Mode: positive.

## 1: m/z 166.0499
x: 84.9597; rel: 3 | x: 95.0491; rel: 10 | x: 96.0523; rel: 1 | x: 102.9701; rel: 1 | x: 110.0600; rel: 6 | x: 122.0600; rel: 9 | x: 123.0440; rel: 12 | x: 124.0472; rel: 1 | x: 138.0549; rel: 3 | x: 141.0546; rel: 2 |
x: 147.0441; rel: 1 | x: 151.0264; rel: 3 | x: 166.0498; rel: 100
Formula C8H7NO3, ion [M+H]+. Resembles Coixol (o1c(=O)[nH]c2ccc(OC)cc12) but not peak for peak; possibly an isomer. Belongs to Organoheterocyclic compounds / Benzoxazoles. Retention time: 2.0 min.
Annotated peaks: m/z 95.0491 C6H7O+ loss of C2HNO2; m/z 110.0600 C6H8NO+ loss of C2O2; m/z 122.0600 C7H8NO+ loss of CO2; m/z 123.0440 C7H7O2+ loss of HNCO; m/z 138.0549 C7H8NO2+ loss of CO; m/z 151.0264 C7H5NO3+•; m/z 166.0498 C8H8NO3+ precursor

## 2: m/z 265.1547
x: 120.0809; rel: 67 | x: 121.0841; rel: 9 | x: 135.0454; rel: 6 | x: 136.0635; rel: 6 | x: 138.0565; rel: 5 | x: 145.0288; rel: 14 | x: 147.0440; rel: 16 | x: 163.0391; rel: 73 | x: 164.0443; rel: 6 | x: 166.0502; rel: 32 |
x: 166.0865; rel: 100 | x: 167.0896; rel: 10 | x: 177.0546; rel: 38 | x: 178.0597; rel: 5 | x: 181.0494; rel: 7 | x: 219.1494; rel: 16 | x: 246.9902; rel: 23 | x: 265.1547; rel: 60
C14H21N2O3+; most likely C14H20N2O3 as [M+H]+. No structure assigned. Class: Carboxylic acids and derivatives. Retention time: 1.7 min.
Structure candidates for C14H20N2O3 [M+H]+, most likely first: 2-(5-aminopentanoylamino)-3-phenylpropanoic acid, NCCCCC(=O)NC(Cc1ccccc1)C(=O)O 21%; something else 79%
Annotated peaks: m/z 120.0809 C8H10N+; m/z 145.0288 C9H5O2+; m/z 147.0440 C9H7O2+; m/z 163.0391 C9H7O3+; m/z 166.0502 C8H8NO3+ loss of C6H13N; m/z 166.0865 C9H12NO2+ loss of C5H9NO; m/z 177.0546 C10H9O3+ loss of C4H12N2; m/z 219.1494 C13H19N2O+ loss of CH2O2; m/z 265.1547 C14H21N2O3+ precursor

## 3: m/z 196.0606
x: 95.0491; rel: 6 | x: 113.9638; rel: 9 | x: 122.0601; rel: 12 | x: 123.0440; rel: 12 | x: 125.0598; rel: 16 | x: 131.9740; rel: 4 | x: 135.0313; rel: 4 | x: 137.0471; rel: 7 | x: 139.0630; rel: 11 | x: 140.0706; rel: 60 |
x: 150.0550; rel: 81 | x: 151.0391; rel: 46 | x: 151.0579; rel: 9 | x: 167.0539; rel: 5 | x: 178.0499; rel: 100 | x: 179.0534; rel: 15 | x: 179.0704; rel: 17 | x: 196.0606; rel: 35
Ion formula C9H10NO4+; adduct and structure open. Retention time: 1.8 min.
Annotated peaks: m/z 95.0491 C6H7O+; m/z 122.0601 C7H8NO+ loss of C2H2O3; m/z 123.0440 C7H7O2+ loss of C2H3NO2; m/z 125.0598 C7H9O2+ loss of C2HNO2; m/z 139.0630 C7H9NO2+•; m/z 140.0706 C7H10NO2+ loss of C2O2; m/z 150.0550 C8H8NO2+ loss of CH2O2; m/z 151.0391 C8H7O3+ loss of CH3NO; m/z 178.0499 C9H8NO3+ loss of H2O; m/z 196.0606 C9H10NO4+ precursor

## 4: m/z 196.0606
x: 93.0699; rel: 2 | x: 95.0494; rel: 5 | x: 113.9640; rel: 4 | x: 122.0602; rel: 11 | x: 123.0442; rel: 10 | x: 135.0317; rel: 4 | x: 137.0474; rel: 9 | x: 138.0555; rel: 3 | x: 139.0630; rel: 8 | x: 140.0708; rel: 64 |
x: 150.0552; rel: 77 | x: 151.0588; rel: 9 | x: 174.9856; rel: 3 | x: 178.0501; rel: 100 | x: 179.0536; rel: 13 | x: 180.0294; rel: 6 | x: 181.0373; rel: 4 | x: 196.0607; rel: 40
Ion formula C9H10NO4+; adduct and structure open. Retention time: 1.1 min.
Annotated peaks: m/z 95.0494 C6H7O+; m/z 122.0602 C7H8NO+ loss of C2H2O3; m/z 123.0442 C7H7O2+ loss of C2H3NO2; m/z 140.0708 C7H10NO2+ loss of C2O2; m/z 150.0552 C8H8NO2+ loss of CH2O2; m/z 178.0501 C9H8NO3+ loss of H2O; m/z 180.0294 C8H6NO4+ loss of CH4; m/z 196.0607 C9H10NO4+ precursor

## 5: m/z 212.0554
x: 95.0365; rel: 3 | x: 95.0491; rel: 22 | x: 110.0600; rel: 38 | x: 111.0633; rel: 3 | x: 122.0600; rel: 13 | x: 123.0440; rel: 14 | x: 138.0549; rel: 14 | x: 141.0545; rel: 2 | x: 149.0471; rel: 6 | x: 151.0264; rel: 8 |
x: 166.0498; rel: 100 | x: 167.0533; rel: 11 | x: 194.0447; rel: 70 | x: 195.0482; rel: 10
Ion formula C9H10NO5+; adduct and structure open. Class: Benzoxazines. Retention time: 2.0 min.
Annotated peaks: m/z 95.0491 C6H7O+; m/z 110.0600 C6H8NO+; m/z 122.0600 C7H8NO+ loss of C2H2O4; m/z 123.0440 C7H7O2+ loss of C2H3NO3; m/z 138.0549 C7H8NO2+ loss of C2H2O3; m/z 166.0498 C8H8NO3+ loss of CH2O2; m/z 194.0447 C9H8NO4+ loss of H2O

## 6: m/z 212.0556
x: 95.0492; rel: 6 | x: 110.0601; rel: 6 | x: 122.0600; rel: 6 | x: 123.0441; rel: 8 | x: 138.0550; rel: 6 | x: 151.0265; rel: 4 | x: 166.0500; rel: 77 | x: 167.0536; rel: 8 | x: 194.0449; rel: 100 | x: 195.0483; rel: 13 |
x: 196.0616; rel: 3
Ion formula C9H10NO5+; adduct and structure open. Class: Benzoxazines. Retention time: 1.8 min.
Annotated peaks: m/z 95.0492 C6H7O+; m/z 110.0601 C6H8NO+; m/z 122.0600 C7H8NO+ loss of C2H2O4; m/z 123.0441 C7H7O2+ loss of C2H3NO3; m/z 138.0550 C7H8NO2+ loss of C2H2O3; m/z 166.0500 C8H8NO3+ loss of CH2O2; m/z 194.0449 C9H8NO4+ loss of H2O

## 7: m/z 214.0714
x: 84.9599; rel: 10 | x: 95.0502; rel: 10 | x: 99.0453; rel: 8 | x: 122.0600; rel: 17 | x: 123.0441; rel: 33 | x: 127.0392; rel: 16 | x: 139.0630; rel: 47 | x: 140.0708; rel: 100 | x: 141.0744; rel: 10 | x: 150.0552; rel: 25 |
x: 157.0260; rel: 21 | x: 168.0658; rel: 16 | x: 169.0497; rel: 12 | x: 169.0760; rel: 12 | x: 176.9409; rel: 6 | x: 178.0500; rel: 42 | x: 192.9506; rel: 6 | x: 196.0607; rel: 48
C9H12NO5+; most likely C9H11NO5 as [M+H]+. No structure assigned. Retention time: 1.3 min.
Annotated peaks: m/z 95.0502 C6H7O+; m/z 122.0600 C7H8NO+ loss of C2H4O4; m/z 123.0441 C7H7O2+ loss of C2H5NO3; m/z 127.0392 C6H7O3+ loss of C3H5NO2; m/z 139.0630 C7H9NO2+•; m/z 140.0708 C7H10NO2+ loss of C2H2O3; m/z 150.0552 C8H8NO2+ loss of CH2O2 + H2O; m/z 168.0658 C8H10NO3+ loss of CH2O2; m/z 169.0497 C8H9O4+ loss of CH3NO; m/z 178.0500 C9H8NO3+ loss of 2 H2O; m/z 196.0607 C9H10NO4+ loss of H2O

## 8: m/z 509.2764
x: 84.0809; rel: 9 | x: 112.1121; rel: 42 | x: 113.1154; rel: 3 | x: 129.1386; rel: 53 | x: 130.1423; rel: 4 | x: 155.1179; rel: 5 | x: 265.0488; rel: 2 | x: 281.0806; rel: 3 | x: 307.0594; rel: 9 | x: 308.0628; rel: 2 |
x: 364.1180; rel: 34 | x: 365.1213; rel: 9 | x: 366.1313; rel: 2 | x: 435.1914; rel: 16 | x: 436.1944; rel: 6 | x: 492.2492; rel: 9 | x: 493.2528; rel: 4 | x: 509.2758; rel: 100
C28H37N4O5+; most likely C28H36N4O5 as [M+H]+. No structure assigned. Retention time: 1.5 min.
Annotated peaks: m/z 84.0809 C5H10N+; m/z 112.1121 C7H14N+; m/z 129.1386 C7H17N2+; m/z 155.1179 C8H15N2O+; m/z 265.0488 C16H9O4+; m/z 281.0806 C17H13O4+; m/z 307.0594 C18H11O5+; m/z 364.1180 C21H18NO5+; m/z 435.1914 C25H27N2O5+ loss of C3H10N2; m/z 492.2492 C28H34N3O5+ loss of NH3; m/z 509.2758 C28H37N4O5+ precursor

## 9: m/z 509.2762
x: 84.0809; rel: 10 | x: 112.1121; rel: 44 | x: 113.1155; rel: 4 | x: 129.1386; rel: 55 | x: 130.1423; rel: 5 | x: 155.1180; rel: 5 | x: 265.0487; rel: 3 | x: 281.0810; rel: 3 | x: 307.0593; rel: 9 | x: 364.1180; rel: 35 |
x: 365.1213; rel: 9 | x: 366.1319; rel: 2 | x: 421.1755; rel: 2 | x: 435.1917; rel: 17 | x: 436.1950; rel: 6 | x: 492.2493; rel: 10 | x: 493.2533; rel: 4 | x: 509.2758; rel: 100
C28H37N4O5+; most likely C28H36N4O5 as [M+H]+. No structure assigned. Retention time: 1.6 min.
Annotated peaks: m/z 84.0809 C5H10N+; m/z 112.1121 C7H14N+; m/z 129.1386 C7H17N2+; m/z 155.1180 C8H15N2O+; m/z 265.0487 C16H9O4+; m/z 281.0810 C17H13O4+; m/z 307.0593 C18H11O5+; m/z 364.1180 C21H18NO5+; m/z 435.1917 C25H27N2O5+ loss of C3H10N2; m/z 492.2493 C28H34N3O5+ loss of NH3; m/z 509.2758 C28H37N4O5+ precursor

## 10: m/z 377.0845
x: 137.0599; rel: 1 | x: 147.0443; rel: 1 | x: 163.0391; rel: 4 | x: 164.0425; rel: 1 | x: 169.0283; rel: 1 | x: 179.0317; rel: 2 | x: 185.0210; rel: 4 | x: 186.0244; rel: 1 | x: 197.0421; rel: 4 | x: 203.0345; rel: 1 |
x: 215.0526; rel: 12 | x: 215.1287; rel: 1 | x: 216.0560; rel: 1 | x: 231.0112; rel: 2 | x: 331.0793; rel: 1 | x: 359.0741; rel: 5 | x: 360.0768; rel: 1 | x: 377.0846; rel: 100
Putatively Chlorogenic Acid (C16H18O9, [M+Na]+): O=C(C=Cc1ccc(O)c(O)c1)OC1CC(O)(C(=O)O)CC(O)C1O Alternative with the same formula: Cryptochlorogenic acid (O=C(C=Cc1ccc(O)c(O)c1)OC1C(O)CC(O)(C(=O)O)CC1O). Class: Organooxygen compounds. Retention time: 1.7 min.
Annotated peaks: m/z 163.0391 C9H7O3+; m/z 179.0317 C7H8NaO4+; m/z 185.0210 C9H6NaO3+; m/z 197.0421 C7H10NaO5+; m/z 203.0345 C11H7O4+; m/z 215.0526 C7H12NaO6+; m/z 331.0793 C15H16NaO7+ loss of CH2O2; m/z 359.0741 C16H16NaO8+ loss of H2O; m/z 377.0846 C16H18NaO9+ precursor

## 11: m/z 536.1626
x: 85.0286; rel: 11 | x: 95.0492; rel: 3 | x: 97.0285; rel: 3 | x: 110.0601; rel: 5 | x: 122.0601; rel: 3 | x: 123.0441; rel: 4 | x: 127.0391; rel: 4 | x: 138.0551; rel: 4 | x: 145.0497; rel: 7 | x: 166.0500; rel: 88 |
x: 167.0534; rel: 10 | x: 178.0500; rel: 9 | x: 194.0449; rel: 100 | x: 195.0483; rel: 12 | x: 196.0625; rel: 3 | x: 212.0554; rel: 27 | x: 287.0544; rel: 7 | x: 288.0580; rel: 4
Ion formula C21H30NO15+; adduct and structure open. Class: Benzoxazines. Retention time: 1.8 min.
Annotated peaks: m/z 85.0286 C4H5O2+; m/z 110.0601 C6H8NO+; m/z 127.0391 C6H7O3+; m/z 138.0551 C7H8NO2+; m/z 145.0497 C6H9O4+; m/z 166.0500 C8H8NO3+; m/z 178.0500 C9H8NO3+; m/z 194.0449 C9H8NO4+; m/z 212.0554 C9H10NO5+; m/z 287.0544 C15H11O6+

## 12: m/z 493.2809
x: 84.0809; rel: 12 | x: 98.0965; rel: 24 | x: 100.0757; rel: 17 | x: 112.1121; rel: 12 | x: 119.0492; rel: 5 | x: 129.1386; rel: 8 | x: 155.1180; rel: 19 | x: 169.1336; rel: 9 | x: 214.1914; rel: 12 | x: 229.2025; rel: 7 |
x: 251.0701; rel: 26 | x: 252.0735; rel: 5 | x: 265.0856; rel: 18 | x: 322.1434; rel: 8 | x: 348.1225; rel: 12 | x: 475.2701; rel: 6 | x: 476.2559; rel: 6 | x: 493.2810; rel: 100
C28H37N4O4+; most likely C28H36N4O4 as [M+H]+. No structure assigned. Retention time: 2.0 min.
Structure candidates for C28H36N4O4 [M+H]+, most likely first: O=C1C2c3cc(ccc3OC2c2ccc(O)cc2)C2CC(O)=NCCCN1CCCCNCCCN2 28%; O=C1CC2NCCCNCCCCN(CCCN1)C(=O)C=Cc1ccc(O)c(c1)Oc1ccc2cc1 17%; O=C1CC2NCCCCNCCCN(CCCN1)C(=O)C1c3cc2ccc3OC1c1ccc(O)cc1 5%; O=C1CC2NCCCNCCCCN(CCCN1)C(=O)C1c3c(cccc32)OC1c1ccc(O)cc1 4%; something else 46%
Annotated peaks: m/z 84.0809 C5H10N+; m/z 98.0965 C6H12N+; m/z 100.0757 C5H10NO+; m/z 112.1121 C7H14N+; m/z 119.0492 C8H7O+; m/z 129.1386 C7H17N2+; m/z 155.1180 C8H15N2O+; m/z 169.1336 C9H17N2O+; m/z 214.1914 C11H24N3O+; m/z 229.2025 C11H25N4O+; m/z 251.0701 C16H11O3+; m/z 265.0856 C17H13O3+; m/z 322.1434 C20H20NO3+; m/z 348.1225 C21H18NO4+; m/z 475.2701 C28H35N4O3+ loss of H2O; m/z 476.2559 C28H34N3O4+ loss of NH3; m/z 493.2810 C28H37N4O4+ precursor

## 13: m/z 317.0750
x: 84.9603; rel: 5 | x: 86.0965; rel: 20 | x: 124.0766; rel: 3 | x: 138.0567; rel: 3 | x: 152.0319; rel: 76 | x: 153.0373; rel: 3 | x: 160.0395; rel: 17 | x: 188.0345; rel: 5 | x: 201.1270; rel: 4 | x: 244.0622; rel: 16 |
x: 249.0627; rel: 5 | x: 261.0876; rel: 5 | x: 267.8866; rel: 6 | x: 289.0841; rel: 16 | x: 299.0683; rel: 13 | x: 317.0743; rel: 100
Not annotated. Retention time: 1.1 min.

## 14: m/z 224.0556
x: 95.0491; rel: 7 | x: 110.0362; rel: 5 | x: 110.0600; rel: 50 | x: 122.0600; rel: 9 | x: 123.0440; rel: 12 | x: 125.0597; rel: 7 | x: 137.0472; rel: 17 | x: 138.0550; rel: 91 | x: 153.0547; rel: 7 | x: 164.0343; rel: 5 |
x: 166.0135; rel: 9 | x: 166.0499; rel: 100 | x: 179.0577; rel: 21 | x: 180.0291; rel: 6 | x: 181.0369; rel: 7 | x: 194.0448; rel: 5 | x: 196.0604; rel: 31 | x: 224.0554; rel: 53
Ion formula C10H10NO5+; adduct and structure open. Retention time: 2.1 min.
Annotated peaks: m/z 95.0491 C6H7O+; m/z 110.0600 C6H8NO+; m/z 122.0600 C7H8NO+; m/z 123.0440 C7H7O2+; m/z 125.0597 C7H9O2+ loss of C3HNO3; m/z 137.0472 C7H7NO2+•; m/z 138.0550 C7H8NO2+ loss of C3H2O3; m/z 153.0547 C8H9O3+ loss of C2HNO2; m/z 164.0343 C8H6NO3+ loss of C2H4O2; m/z 166.0135 C7H4NO4+ loss of C3H6O; m/z 166.0499 C8H8NO3+ loss of C2H2O2; m/z 179.0577 C9H9NO3+•; m/z 180.0291 C8H6NO4+ loss of C2H4O; m/z 194.0448 C9H8NO4+ loss of CH2O; m/z 196.0604 C9H10NO4+ loss of CO; m/z 224.0554 C10H10NO5+ precursor

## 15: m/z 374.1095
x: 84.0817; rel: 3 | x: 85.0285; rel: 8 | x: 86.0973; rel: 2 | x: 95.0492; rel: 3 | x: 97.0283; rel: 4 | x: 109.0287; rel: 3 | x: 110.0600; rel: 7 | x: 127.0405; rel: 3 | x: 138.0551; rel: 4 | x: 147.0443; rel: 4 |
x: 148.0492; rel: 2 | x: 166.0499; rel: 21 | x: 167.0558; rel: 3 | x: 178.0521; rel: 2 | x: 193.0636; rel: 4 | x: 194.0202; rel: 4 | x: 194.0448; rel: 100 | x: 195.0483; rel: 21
Level 3: C15H19NO10 | [M+H]+ | DIMBOA + O-Hex or isomer | COc1ccc2c(c1)OC(OC1OC(CO)C(O)C(O)C1O)C(=O)N2O. Compound class: Organic oxygen compounds / Organooxygen compounds. Retention time: 1.9 min.
Annotated peaks: m/z 85.0285 C4H5O2+; m/z 95.0492 C6H7O+; m/z 110.0600 C6H8NO+; m/z 138.0551 C7H8NO2+; m/z 166.0499 C8H8NO3+; m/z 194.0448 C9H8NO4+

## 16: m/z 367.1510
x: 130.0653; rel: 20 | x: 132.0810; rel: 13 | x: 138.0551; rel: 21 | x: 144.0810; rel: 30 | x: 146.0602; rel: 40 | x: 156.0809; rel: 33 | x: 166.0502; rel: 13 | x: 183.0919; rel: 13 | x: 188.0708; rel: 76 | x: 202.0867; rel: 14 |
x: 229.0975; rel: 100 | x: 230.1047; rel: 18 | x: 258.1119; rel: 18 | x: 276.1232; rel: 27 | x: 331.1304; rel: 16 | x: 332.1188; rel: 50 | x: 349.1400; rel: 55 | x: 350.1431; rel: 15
Level 3: C17H22N2O7 | [M+H]+ | 1-beta-D-Glucopyranosyl-L-tryptophan or isomer | OCC1OC(n2cc(CC(N)C(=O)O)c3ccccc32)C(O)C(O)C1O. (Nucleosides, nucleotides, and analogues > Nucleoside and nucleotide analogues). Retention time: 0.9 min.
Annotated peaks: m/z 130.0653 C9H8N+; m/z 132.0810 C9H10N+; m/z 144.0810 C10H10N+; m/z 146.0602 C9H8NO+; m/z 156.0809 C11H10N+; m/z 183.0919 C12H11N2+; m/z 188.0708 C11H10NO2+; m/z 202.0867 C12H12NO2+; m/z 229.0975 C13H13N2O2+; m/z 258.1119 C15H16NO3+; m/z 276.1232 C15H18NO4+ loss of C2H5NO3

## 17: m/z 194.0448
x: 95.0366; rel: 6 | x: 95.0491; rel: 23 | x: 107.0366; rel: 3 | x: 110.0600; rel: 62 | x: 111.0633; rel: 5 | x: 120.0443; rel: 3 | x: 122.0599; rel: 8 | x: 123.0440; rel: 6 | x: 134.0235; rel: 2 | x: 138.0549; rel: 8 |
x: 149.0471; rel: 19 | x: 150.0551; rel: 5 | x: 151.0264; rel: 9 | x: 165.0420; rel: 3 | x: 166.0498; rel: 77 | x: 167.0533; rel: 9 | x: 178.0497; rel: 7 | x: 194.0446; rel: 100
Ion formula C9H8NO4+; adduct and structure open. May be an in-source fragment. Retention time: 2.0 min.
Annotated peaks: m/z 95.0491 C6H7O+ loss of C3HNO3; m/z 110.0600 C6H8NO+ loss of C3O3; m/z 122.0599 C7H8NO+ loss of C2O3; m/z 123.0440 C7H7O2+ loss of C2HNO2; m/z 138.0549 C7H8NO2+ loss of C2O2; m/z 149.0471 C8H7NO2+•; m/z 150.0551 C8H8NO2+ loss of CO2; m/z 151.0264 C7H5NO3+•; m/z 166.0498 C8H8NO3+ loss of CO; m/z 194.0446 C9H8NO4+ precursor

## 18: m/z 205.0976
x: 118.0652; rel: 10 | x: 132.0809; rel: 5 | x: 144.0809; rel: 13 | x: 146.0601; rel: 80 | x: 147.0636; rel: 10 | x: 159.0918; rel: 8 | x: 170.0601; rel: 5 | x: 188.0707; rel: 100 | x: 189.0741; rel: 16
C11H12N2O2, seen as [M+H]+. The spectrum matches Tryptophan, NC(Cc1c[nH]c2ccccc12)C(=O)O (MSI level 2). Alternative with the same formula: O=C(O)CNCc1c[nH]c2ccccc12. Belongs to Organoheterocyclic compounds / Indoles and derivatives. Retention time: 1.0 min.
Annotated peaks: m/z 118.0652 C8H8N+ loss of C3H5NO2; m/z 132.0809 C9H10N+ loss of C2H3NO2; m/z 144.0809 C10H10N+ loss of CH3NO2; m/z 146.0601 C9H8NO+ loss of C2H5NO; m/z 159.0918 C10H11N2+ loss of CH2O2; m/z 170.0601 C11H8NO+ loss of H2O + NH3; m/z 188.0707 C11H10NO2+ loss of NH3

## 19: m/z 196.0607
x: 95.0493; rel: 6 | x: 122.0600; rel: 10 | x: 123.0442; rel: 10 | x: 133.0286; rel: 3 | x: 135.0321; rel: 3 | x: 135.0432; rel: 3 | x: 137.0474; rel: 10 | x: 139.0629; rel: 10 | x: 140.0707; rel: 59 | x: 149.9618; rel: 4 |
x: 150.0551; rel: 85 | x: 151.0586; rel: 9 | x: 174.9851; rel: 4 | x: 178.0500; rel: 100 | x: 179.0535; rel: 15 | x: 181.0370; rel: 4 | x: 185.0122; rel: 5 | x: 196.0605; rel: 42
Ion formula C9H10NO4+; adduct and structure open. Retention time: 1.2 min.
Annotated peaks: m/z 95.0493 C6H7O+; m/z 122.0600 C7H8NO+ loss of C2H2O3; m/z 123.0442 C7H7O2+ loss of C2H3NO2; m/z 140.0707 C7H10NO2+ loss of C2O2; m/z 150.0551 C8H8NO2+ loss of CH2O2; m/z 178.0500 C9H8NO3+ loss of H2O; m/z 196.0605 C9H10NO4+ precursor

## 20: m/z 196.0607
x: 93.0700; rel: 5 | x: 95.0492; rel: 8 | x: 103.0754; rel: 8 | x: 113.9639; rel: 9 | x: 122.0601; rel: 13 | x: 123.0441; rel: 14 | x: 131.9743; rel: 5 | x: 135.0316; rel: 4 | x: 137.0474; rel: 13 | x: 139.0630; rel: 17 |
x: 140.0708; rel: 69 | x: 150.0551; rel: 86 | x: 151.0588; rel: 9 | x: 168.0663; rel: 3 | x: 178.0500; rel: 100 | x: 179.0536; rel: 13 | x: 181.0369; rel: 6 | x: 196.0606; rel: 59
Ion formula C9H10NO4+; adduct and structure open. Retention time: 1.6 min.
Annotated peaks: m/z 93.0700 C7H9+; m/z 95.0492 C6H7O+; m/z 122.0601 C7H8NO+ loss of C2H2O3; m/z 123.0441 C7H7O2+ loss of C2H3NO2; m/z 137.0474 C7H7NO2+•; m/z 139.0630 C7H9NO2+•; m/z 140.0708 C7H10NO2+ loss of C2O2; m/z 150.0551 C8H8NO2+ loss of CH2O2; m/z 178.0500 C9H8NO3+ loss of H2O; m/z 196.0606 C9H10NO4+ precursor

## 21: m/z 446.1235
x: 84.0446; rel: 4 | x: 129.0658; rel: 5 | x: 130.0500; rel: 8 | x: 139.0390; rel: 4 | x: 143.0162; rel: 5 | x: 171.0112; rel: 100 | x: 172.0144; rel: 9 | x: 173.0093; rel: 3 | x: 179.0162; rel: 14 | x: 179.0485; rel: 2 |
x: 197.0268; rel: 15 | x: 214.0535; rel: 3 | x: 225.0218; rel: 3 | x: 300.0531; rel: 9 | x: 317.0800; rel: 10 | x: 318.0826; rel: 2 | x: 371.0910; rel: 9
C17H24N3O9S+; most likely C17H23N3O9S as [M+H]+. No structure assigned. Class: Carboxylic acids and derivatives. Retention time: 1.5 min.
Structure candidates for C17H23N3O9S [M+H]+, most likely first: COc1cc(O)cc(SCC(NC(=O)CCC(N)C(=O)O)C(=O)NCC(=O)O)c1O 7%; Cc1c(O)cc(O)c(O)c1SCC(NC(=O)CCC(N)C(=O)O)C(=O)NCC(=O)O (in silico) 4%; Cc1cc(O)c(O)c(O)c1SCC(NC(=O)CCC(N)C(=O)O)C(=O)NCC(=O)O (in silico) 4%; Cc1c(SCC(NC(=O)CCC(N)C(=O)O)C(=O)NCC(=O)O)cc(O)c(O)c1O (in silico) 3%; something else 82%
Annotated peaks: m/z 84.0446 C4H6NO+; m/z 129.0658 C5H9N2O2+; m/z 130.0500 C5H8NO3+; m/z 143.0162 C6H7O2S+; m/z 171.0112 C7H7O3S+; m/z 179.0162 C9H7O2S+; m/z 197.0268 C9H9O3S+; m/z 300.0531 C12H14NO6S+; m/z 317.0800 C12H17N2O6S+; m/z 371.0910 C15H19N2O7S+ loss of C2H5NO2

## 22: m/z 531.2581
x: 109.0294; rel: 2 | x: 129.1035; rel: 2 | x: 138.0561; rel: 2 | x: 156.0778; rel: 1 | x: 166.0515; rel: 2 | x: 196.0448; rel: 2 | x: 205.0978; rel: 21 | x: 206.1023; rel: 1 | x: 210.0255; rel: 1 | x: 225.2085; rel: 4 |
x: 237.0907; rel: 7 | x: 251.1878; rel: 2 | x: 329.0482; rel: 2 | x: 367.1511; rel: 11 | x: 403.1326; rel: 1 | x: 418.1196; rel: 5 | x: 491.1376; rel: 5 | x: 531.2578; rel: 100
C28H36N4NaO5+; most likely C28H36N4O5 as [M+Na]+. No structure assigned. Another ion of the same compound would help confirm this. Retention time: 1.5 min.
Annotated peaks: m/z 109.0294 C6H5O2+; m/z 205.0978 C11H13N2O2+; m/z 237.0907 C16H13O2+; m/z 367.1511 C20H24NaO5+; m/z 531.2578 C28H36N4NaO5+ precursor

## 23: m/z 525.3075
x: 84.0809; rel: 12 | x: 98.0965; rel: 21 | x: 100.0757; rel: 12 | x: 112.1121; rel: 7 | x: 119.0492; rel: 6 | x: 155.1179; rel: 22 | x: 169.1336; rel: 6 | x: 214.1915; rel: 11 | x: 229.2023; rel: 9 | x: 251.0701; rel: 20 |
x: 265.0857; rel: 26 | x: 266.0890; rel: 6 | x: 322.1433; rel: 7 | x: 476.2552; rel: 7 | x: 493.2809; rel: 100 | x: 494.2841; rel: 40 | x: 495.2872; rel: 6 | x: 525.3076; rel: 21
C29H41N4O5+; most likely C29H40N4O5 as [M+H]+. No structure assigned. Retention time: 1.9 min.
Annotated peaks: m/z 84.0809 C5H10N+; m/z 98.0965 C6H12N+; m/z 100.0757 C5H10NO+; m/z 112.1121 C7H14N+; m/z 119.0492 C8H7O+; m/z 155.1179 C8H15N2O+; m/z 169.1336 C9H17N2O+; m/z 214.1915 C11H24N3O+; m/z 229.2023 C11H25N4O+; m/z 251.0701 C16H11O3+; m/z 265.0857 C17H13O3+; m/z 322.1433 C20H20NO3+; m/z 476.2552 C28H34N3O4+ loss of CH7NO; m/z 493.2809 C28H37N4O4+ loss of CH4O; m/z 525.3076 C29H41N4O5+ precursor

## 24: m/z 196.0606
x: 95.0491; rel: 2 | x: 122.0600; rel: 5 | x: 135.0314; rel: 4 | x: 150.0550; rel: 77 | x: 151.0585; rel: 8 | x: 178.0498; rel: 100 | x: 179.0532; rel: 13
Ion formula C9H10NO4+; adduct and structure open. Retention time: 1.9 min.
Annotated peaks: m/z 122.0600 C7H8NO+ loss of C2H2O3; m/z 150.0550 C8H8NO2+ loss of CH2O2; m/z 178.0498 C9H8NO3+ loss of H2O

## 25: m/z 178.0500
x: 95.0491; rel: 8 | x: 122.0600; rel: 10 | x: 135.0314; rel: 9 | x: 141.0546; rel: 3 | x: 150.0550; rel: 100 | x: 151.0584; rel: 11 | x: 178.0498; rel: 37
Ion formula C9H8NO3+; adduct and structure open. Retention time: 1.9 min.
Annotated peaks: m/z 95.0491 C6H7O+ loss of C3HNO2; m/z 122.0600 C7H8NO+ loss of C2O2; m/z 150.0550 C8H8NO2+ loss of CO; m/z 178.0498 C9H8NO3+ precursor

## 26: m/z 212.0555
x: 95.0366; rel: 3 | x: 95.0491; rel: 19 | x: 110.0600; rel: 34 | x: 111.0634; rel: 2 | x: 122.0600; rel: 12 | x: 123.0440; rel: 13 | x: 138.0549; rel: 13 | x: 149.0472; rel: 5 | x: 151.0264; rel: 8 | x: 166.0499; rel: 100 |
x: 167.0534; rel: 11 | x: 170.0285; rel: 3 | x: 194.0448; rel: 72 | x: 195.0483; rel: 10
Ion formula C9H10NO5+; adduct and structure open. Class: Benzoxazines. Retention time: 2.1 min.
Annotated peaks: m/z 95.0491 C6H7O+; m/z 110.0600 C6H8NO+; m/z 122.0600 C7H8NO+ loss of C2H2O4; m/z 123.0440 C7H7O2+ loss of C2H3NO3; m/z 138.0549 C7H8NO2+ loss of C2H2O3; m/z 166.0499 C8H8NO3+ loss of CH2O2; m/z 194.0448 C9H8NO4+ loss of H2O

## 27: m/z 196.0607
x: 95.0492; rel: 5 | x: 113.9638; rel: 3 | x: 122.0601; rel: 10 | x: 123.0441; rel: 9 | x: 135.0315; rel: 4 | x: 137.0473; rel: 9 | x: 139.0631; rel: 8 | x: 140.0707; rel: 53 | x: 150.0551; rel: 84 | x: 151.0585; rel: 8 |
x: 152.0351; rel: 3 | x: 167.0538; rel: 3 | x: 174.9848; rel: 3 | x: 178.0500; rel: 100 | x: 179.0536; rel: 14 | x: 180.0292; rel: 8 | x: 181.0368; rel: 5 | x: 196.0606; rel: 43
Ion formula C9H10NO4+; adduct and structure open. Retention time: 1.0 min.
Annotated peaks: m/z 95.0492 C6H7O+; m/z 122.0601 C7H8NO+ loss of C2H2O3; m/z 123.0441 C7H7O2+ loss of C2H3NO2; m/z 140.0707 C7H10NO2+ loss of C2O2; m/z 150.0551 C8H8NO2+ loss of CH2O2; m/z 178.0500 C9H8NO3+ loss of H2O; m/z 180.0292 C8H6NO4+ loss of CH4; m/z 196.0606 C9H10NO4+ precursor

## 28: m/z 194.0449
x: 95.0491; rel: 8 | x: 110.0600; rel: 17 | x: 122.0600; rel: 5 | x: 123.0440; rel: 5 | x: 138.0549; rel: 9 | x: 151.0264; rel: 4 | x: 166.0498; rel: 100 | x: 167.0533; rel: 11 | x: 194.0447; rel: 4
Ion formula C9H8NO4+; adduct and structure open. May be an in-source fragment. Retention time: 1.9 min.
Annotated peaks: m/z 95.0491 C6H7O+ loss of C3HNO3; m/z 110.0600 C6H8NO+ loss of C3O3; m/z 122.0600 C7H8NO+ loss of C2O3; m/z 123.0440 C7H7O2+ loss of C2HNO2; m/z 138.0549 C7H8NO2+ loss of C2O2; m/z 166.0498 C8H8NO3+ loss of CO; m/z 194.0447 C9H8NO4+ precursor

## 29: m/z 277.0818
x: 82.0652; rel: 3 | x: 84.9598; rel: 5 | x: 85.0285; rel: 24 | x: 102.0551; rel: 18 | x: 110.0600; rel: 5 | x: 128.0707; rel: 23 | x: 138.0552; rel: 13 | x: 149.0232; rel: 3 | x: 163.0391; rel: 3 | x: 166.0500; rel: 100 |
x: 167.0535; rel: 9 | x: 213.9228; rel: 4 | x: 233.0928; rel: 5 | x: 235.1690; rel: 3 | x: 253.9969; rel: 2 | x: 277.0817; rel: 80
C13H13N2O5+ fits the precursor and fragments; [M+H]+ of C13H12N2O5. Structure not assigned. Retention time: 1.0 min.
Annotated peaks: m/z 85.0285 C4H5O2+; m/z 102.0551 C4H8NO2+; m/z 110.0600 C6H8NO+; m/z 138.0552 C7H8NO2+; m/z 166.0500 C8H8NO3+; m/z 233.0928 C12H13N2O3+ loss of CO2; m/z 277.0817 C13H13N2O5+ precursor

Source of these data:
Organism or sample type: Zea mays
MS platform: Q-Exactive
Study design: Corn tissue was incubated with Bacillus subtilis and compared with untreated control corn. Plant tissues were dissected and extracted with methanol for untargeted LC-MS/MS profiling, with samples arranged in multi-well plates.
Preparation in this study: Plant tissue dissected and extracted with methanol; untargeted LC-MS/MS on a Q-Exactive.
Material: corn plant tissue
Extract: methanol
Treatment: untreated control
Data set: Corn-Bacillus Interaction V
Repository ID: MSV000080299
